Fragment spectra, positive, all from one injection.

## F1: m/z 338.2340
DOMINANT (over 30%): 85.029 [C4H5O2+] 338.232 [C19H32NO4+ (precursor)] 279.160 [C16H23O4+ (C3H9N lost)]. INTERMEDIATE (10 to 30%): 149.133 [C11H17+ (C8H15NO4 lost)] 135.117 [C10H15+] 93.069 [C7H9+] 177.129 157.049 [C7H9O4+ (C12H23N lost)] 159.115 91.055 [C7H7+]. MINOR (up to 10%): 144.102 [C7H14NO2+ (C12H18O2 lost)] 107.085 [C8H11+] 121.101 [C9H13+] 292.132.
-> Fragments are those of a acylcarnitine. Mass fits CAR 12:3, C19H31NO4, as [M+H]+. The chain is known only by its carbons and double bonds. tR 274 s.

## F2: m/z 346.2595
DOMINANT (over 30%): 85.029 [C4H5O2+] 346.259 [C18H36NO5+ (precursor)]. INTERMEDIATE (10 to 30%): 344.244 144.102 [C7H14NO2+] 145.050 [C6H9O4+] 269.177. MINOR (up to 10%): 133.103 131.086 [C10H11+] 145.102 167.141 107.086 [C8H11+] 130.050 [C5H8NO3+] 204.123 [C9H18NO4+ (C9H18O lost)] 141.129.
-> [M+H]+ of CAR 11:0;O, C18H35NO5 (rule-based lipid annotation). tR 269 s.

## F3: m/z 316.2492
DOMINANT (over 30%): 85.028 [C4H5O2+]. INTERMEDIATE (10 to 30%): 316.249 [C17H34NO4+ (precursor)] 257.175 [C14H25O4+ (C3H9N lost)]. MINOR (up to 10%): 144.101 [C7H14NO2+ (C10H20O2 lost)] 137.133 [C10H17+ (C7H17NO4 lost)] 86.032 171.139 153.128 255.159 173.153 155.143.
-> acylcarnitine; CAR 10:0; C17H33NO4; [M+H]+. The spectrum gives chain length, not branching or attachment site. tR 280 s.

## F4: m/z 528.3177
DOMINANT (over 30%): 299.238 [C21H31O+] 281.227 [C21H29+] 317.248 [C21H33O2+]. INTERMEDIATE (10 to 30%): 300.241 141.019 [C6H5O4+] 301.180 165.091 [C10H13O2+] 282.231 271.207 [C19H27O+] 283.241 [C21H31+]. MINOR (up to 10%): 257.227 [C19H29+] 319.191 [C19H27O4+] 318.251 255.210 [C19H27+].
-> C27H46NO9+; most likely C27H42O9 as [M+NH4]+. No structure assigned. tR 277 s.

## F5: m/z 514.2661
DOMINANT (over 30%): 165.091 [C10H13O2+]. INTERMEDIATE (10 to 30%): 342.265 [C19H36NO4+ (C6H4O6 lost)] 166.095. MINOR (up to 10%): 283.190 [C16H27O4+] 141.018 [C6H5O4+] 167.071 [C9H11O3+] 321.206 [C19H29O4+ (C6H11NO6 lost)] 85.029 [C4H5O2+] 303.195 [C19H27O3+] 149.023 [C8H5O3+] 157.050 299.239 255.211 181.158.
-> Ion formula C25H40NO10+; adduct and structure open. tR 282 s.

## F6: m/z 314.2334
DOMINANT (over 30%): 85.029 [C4H5O2+]. INTERMEDIATE (10 to 30%): 314.233 [C17H32NO4+ (precursor)] 255.159 [C14H23O4+ (C3H9N lost)] 144.102 [C7H14NO2+ (C10H18O2 lost)]. MINOR (up to 10%): 157.049 [C7H9O4+ (C10H23N lost)] 153.128 [C10H17O+ (C7H15NO3 lost)] 109.102 [C8H13+] 86.032 171.138 135.117.
-> Lipid: CAR 10:1 (C17H31NO4, [M+H]+). The chain is known only by its carbons and double bonds. tR 272 s.

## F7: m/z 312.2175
DOMINANT (over 30%): 85.029 [C4H5O2+]. INTERMEDIATE (10 to 30%): 312.217 [C17H30NO4+ (precursor)] 144.101 [C7H14NO2+ (C10H16O2 lost)] 253.143 [C14H21O4+ (C3H9N lost)]. MINOR (up to 10%): 151.112 [C10H15O+ (C7H15NO3 lost)] 123.116 [C9H15+ (C8H15NO4 lost)] 81.070 [C6H9+] 86.031 153.127 255.160 95.049 109.064 109.101 135.117.
-> CAR 10:2, C17H29NO4, [M+H]+; acylcarnitine by its class-specific fragments. Double-bond position and branching are not determined. tR 265 s.

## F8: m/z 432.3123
DOMINANT (over 30%): 257.226 [C19H29+ (C7H13NO4 lost)] 147.118 [C11H15+] 161.132 [C12H17+]. INTERMEDIATE (10 to 30%): 135.117 [C10H15+] 175.149 [C13H19+] 201.164 [C15H21+] 258.231 255.211 [C19H27+ (C7H15NO4 lost)] 121.101 [C9H13+] 145.100 [C11H13+] 159.119 149.132 [C11H17+] 133.102 [C10H13+]. MINOR (up to 10%): 163.149 [C12H19+].
-> Ion formula C26H42NO4+; adduct and structure open. Likely class: Steroids and steroid derivatives. tR 285 s.

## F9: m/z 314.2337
DOMINANT (over 30%): 85.029 [C4H5O2+]. INTERMEDIATE (10 to 30%): 314.233 [C17H32NO4+ (precursor)] 255.160 [C14H23O4+ (C3H9N lost)] 157.050 [C7H9O4+ (C10H23N lost)] 144.102 [C7H14NO2+ (C10H18O2 lost)]. MINOR (up to 10%): 153.128 [C10H17O+ (C7H15NO3 lost)] 171.138 [C10H19O2+ (C7H13NO2 lost)] 86.032 179.070 256.163.
-> [M+H]+ of CAR 10:1, C17H31NO4 (rule-based lipid annotation). tR 273 s.

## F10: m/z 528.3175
DOMINANT (over 30%): 299.237 [C21H31O+] 281.227 [C21H29+]. INTERMEDIATE (10 to 30%): 300.240 317.248 [C21H33O2+] 353.231 [C20H33O5+ (C7H13NO4 lost)] 282.230 161.132 [C12H17+] 189.128 [C13H17O+] 335.258 [C21H35O3+ (C6H11NO6 lost)] 141.018 [C6H5O4+]. MINOR (up to 10%): 81.070 [C6H9+] 159.117 [C12H15+] 255.211 [C19H27+] 199.149 [C15H19+].
-> C27H46NO9+; most likely C27H42O9 as [M+NH4]+. No structure assigned. tR 265 s.

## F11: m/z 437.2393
DOMINANT (over 30%): 197.190 [C13H25O+] 209.154 [C13H21O2+] 163.147 [C12H19+] 189.164 [C14H21+] 225.186 [C14H25O2+] 149.133 [C11H17+] 207.174 [C14H23O+] 263.163. INTERMEDIATE (10 to 30%): 191.141 95.086 [C7H11+] 223.169 [C14H23O2+] 141.019 [C6H5O4+] 181.158 [C12H21O+] 123.117 [C9H15+].
-> C20H37O10+; most likely C20H36O10 as [M+H]+. No structure assigned. tR 272 s.

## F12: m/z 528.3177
DOMINANT (over 30%): 299.237 [C21H31O+] 281.227 [C21H29+]. INTERMEDIATE (10 to 30%): 165.091 [C10H13O2+] 300.241 141.018 [C6H5O4+] 301.181 283.242 [C21H31+] 257.226 [C19H29+] 282.230 253.196 319.191 [C19H27O4+] 255.211 [C19H27+] 317.248 [C21H33O2+]. MINOR (up to 10%): 301.251.
-> C27H46NO9+; most likely C27H42O9 as [M+NH4]+. No structure assigned. Likely class: Steroids and steroid derivatives. tR 278 s.
Chance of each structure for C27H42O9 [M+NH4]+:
0.23 17alpha-hydroxypregnanolone glucuronide, CC(=O)C1(O)CCC2C3CCC4CC(OC5OC(C(=O)O)C(O)C(O)C5O)CCC4(C)C3CCC21C
0.77 other

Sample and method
Species: Homo sapiens
Mass spectrometer: maXis
Sample: material: urine; method: C18 RP-UHPLC, positive, Bruker maXis Impact; treatment: after probiotic supplement; clinical group: pregnant
Project: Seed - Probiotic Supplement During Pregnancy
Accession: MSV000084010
